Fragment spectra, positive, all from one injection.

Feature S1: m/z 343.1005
80.0016:1;104.0493:2;141.0545:6 = C7H9O3+;163.0365:8 = C7H8NaO3+;203.0529:24 = C6H12NaO6+;306.1145:1;311.0738:11 = C12H16NaO8+ (CH4O lost);318.0680:2;332.3984:2;343.1002:100 = precursor
-> Likely formula C13H20O9 ([M+Na]+, ion C13H20NaO9+). Likely class: Organooxygen compounds. (p = 0.95). It comes off at 3.1 min.
Structure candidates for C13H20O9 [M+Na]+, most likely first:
  COC(OC1OC(CO)C(O)C(O)C1O)c1ccc(CO)o1 0.49
  not listed 0.51

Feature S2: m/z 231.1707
83.0606:5 = C4H7N2+;84.0445:6 = C4H6NO+;86.0965:100 = C5H12N+;129.0659:16 = C5H9N2O2+;130.0499:43 = C5H8NO3+;132.1019:80 = C6H14NO2+ (C5H9NO lost);147.0766:25 = C5H11N2O3+ (C6H12 lost);149.1072:29 = C9H13N2+ (C2H10O3 lost);185.1653:25 = C10H21N2O+ (CH2O2 lost);231.1710:42 = precursor
-> Likely formula C11H22N2O3 ([M+H]+, ion C11H23N2O3+). (p = 0.99). It comes off at 3.6 min.
Structure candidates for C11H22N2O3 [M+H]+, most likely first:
  2-(5-aminopentanoylamino)-4-methylpentanoic acid, CC(C)CC(NC(=O)CCCCN)C(=O)O 0.09
  Valylleucine, CC(C)CC(NC(=O)C(N)C(C)C)C(=O)O 0.05
  ValylIsoleucine, CCC(C)C(NC(=O)C(N)C(C)C)C(=O)O 0.04
  not listed 0.82

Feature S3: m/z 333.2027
96.0445:5 = C5H6NO+;114.0917:11 = C6H12NO+;138.0915:6 = C8H12NO+;174.1127:100 = C8H16NO3+;188.1282:18 = C9H18NO3+;231.1706:7 = C11H23N2O3+;251.1761:5 = C14H23N2O2+ (CH6O4 lost);297.1806:8 = C15H25N2O4+ (2 H2O lost);315.1908:6 = C15H27N2O5+ (H2O lost);333.2046:14 = precursor
-> Likely formula C15H28N2O6 ([M+H]+, ion C15H29N2O6+). Likely class: Carboxylic acids and derivatives. (p = 0.99). It comes off at 4.4 min.

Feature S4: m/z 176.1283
102.0551:100 = C4H8NO2+ (C4H10O lost);106.9921:13;118.0864:13 = C5H12NO2+ (C3H6O lost);125.0026:43;130.0652:58;130.1227:76 = C7H16NO+ (CH2O2 lost);148.0756:7;158.0032:13;158.0602:42;176.1283:31 = precursor
-> Likely formula C8H17NO3 ([M+H]+, ion C8H18NO3+). Likely class: Carboxylic acids and derivatives. (p = 0.98). It comes off at 3.7 min.

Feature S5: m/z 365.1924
86.0602:88 = C4H8NO+;86.0967:34 = C5H12N+;132.1020:59 = C6H14NO2+;157.1338:21 = C8H17N2O+;181.1335:11 = C10H17N2O+;199.1440:23 = C10H19N2O2+;203.1396:52 = C9H19N2O3+;235.1438:16 = C13H19N2O2+;245.1498:100 = C11H21N2O4+;281.1498:47 = C14H21N2O4+ (CH8O4 lost)
-> Likely formula C15H28N2O8 ([M+H]+, ion C15H29N2O8+). (p = 0.93). It comes off at 4.2 min.

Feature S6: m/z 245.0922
86.0603:49 = C4H8NO+;86.0966:19;91.0544:74 = C7H7+;130.0654:48 = C9H8N+;157.0762:23 = C10H9N2+ (C3H4O3 lost);158.0600:10 = C10H8NO+ (C3H5NO2 lost);175.0868:54 = C10H11N2O+ (C3H2O2 lost);203.0815:100 = C11H11N2O2+ (C2H2O lost);217.1345:6;245.0924:59 = precursor
-> Likely formula C13H12N2O3 ([M+H]+, ion C13H13N2O3+). (p = 0.75). It comes off at 4.3 min.
Structure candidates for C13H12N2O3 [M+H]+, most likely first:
  1-acetyl-3-benzylidenepiperazine-2,5-dione, CC(=O)N1CC(=O)NC(=Cc2ccccc2)C1=O 0.48
  not listed 0.52

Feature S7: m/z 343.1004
97.0286:3 = C5H5O2+;141.0542:18 = C7H9O3+;163.0368:11 = C7H8NaO3+;203.0525:23 = C6H12NaO6+;211.1075:3;223.1079:4;295.1281:3;311.0728:8 = C12H16NaO8+ (CH4O lost);335.3647:2;343.1000:100 = precursor
-> Likely formula C13H20O9 ([M+Na]+, ion C13H20NaO9+). Likely class: Organooxygen compounds. (p = 0.93). It comes off at 3.5 min.
Structure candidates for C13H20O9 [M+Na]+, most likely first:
  COC(OC1OC(CO)C(O)C(O)C1O)c1ccc(CO)o1 0.49
  not listed 0.51

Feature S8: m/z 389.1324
143.0310:3;182.0573:12 = C10H9NNaO+;201.0594:3;202.0680:3 = C6H13NNaO5+;210.0534:4 = C11H9NNaO2+;227.0795:13 = C11H12N2NaO2+;269.0905:18;309.1205:5 = C16H18N2NaO3+ (CH4O4 lost);371.1257:3;389.1325:100 = precursor
-> Likely formula C17H22N2O7 ([M+Na]+, ion C17H22N2NaO7+). (p = 0.97). It comes off at 3.9 min.
Structure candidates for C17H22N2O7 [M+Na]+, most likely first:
  O=CC(NC(Cc1c[nH]c2ccccc12)C(=O)O)C(O)C(O)C(O)CO (in silico) 0.20
  O=C(O)C(Cc1c[nH]c2ccccc12)NCC(=O)C(O)C(O)C(O)CO 0.07
  not listed 0.73

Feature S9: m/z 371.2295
84.0446:3 = C4H6NO+;84.0810:27 = C5H10N+;86.0966:13 = C5H12N+;127.9268:2;129.0660:10;129.1022:19 = C6H13N2O+;130.0865:38 = C6H12NO2+;147.1129:27 = C6H15N2O2+;197.1288:30 = C10H17N2O2+;371.2291:100 = precursor
-> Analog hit: PyroGlu-Pro-Lys | NCCCCC(NC(=O)C1CCCN1C(=O)C1CCC(=O)N1)C(=O)O | [M+H]+ | delta +16.0313 | +CH4. Formula C17H30N4O5, [M+H]+. The link is tentative. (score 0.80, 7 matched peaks). It comes off at 3.7 min.

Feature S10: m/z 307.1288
132.0808:24 = C9H10N+;144.0807:11 = C10H10N+;146.0602:41 = C9H8NO+;188.0707:100 = C11H10NO2+;229.0970:7 = C13H13N2O2+ (C2H6O3 lost);261.0546:31;261.1232:6 = C14H17N2O3+ (CH2O2 lost);279.0278:6;279.0648:11;307.1245:13
-> Likely formula C15H18N2O5 ([M+H]+, ion C15H19N2O5+). Likely class: Carboxylic acids and derivatives. (p = 0.97). It comes off at 3.8 min.

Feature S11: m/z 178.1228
88.0217:13;91.0542:12 = C7H7+ (C4H9NO lost);105.0700:71 = C8H9+ (C3H7NO lost);113.9638:3;119.0492:33 = C8H7O+ (C3H9N lost);129.0699:6 = C10H9+ (CH7NO lost);131.9745:12;146.0965:10 = C10H12N+ (CH4O lost);159.9692:3;178.1227:100 = precursor
-> Likely formula C11H15NO ([M+H]+, ion C11H16NO+). (p = 0.96). It comes off at 4.3 min.

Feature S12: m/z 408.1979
86.0966:27 = C5H12N+;132.1019:18 = C6H14NO2+;166.0863:54 = C9H12NO2+;183.1128:26 = C9H15N2O2+;187.1078:30 = C8H15N2O3+;212.0918:73 = C10H14NO4+;229.1186:100 = C10H17N2O4+;246.1449:32 = C10H20N3O4+;271.1290:33 = C12H19N2O5+;288.1552:48 = C12H22N3O5+
-> Likely formula C16H29N3O9 ([M+H]+, ion C16H30N3O9+). (p = 1.00). It comes off at 3.9 min.
Structure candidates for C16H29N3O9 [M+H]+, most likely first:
  CC(C)CC(NC(=O)C(N)CC(=O)NC1OC(CO)C(O)C(O)C1O)C(=O)O (in silico) 0.11
  CCC(C)C(NC(=O)C(N)CC(=O)NC1OC(CO)C(O)C(O)C1O)C(=O)O (in silico) 0.04
  not listed 0.85

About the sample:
Mass spectrometer: Q-Exactive
Preparation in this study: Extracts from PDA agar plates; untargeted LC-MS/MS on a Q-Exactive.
Sample metadata: run type: medium control; medium: PDA agar
Title: Fusarium - Serratia Interaction
Keywords: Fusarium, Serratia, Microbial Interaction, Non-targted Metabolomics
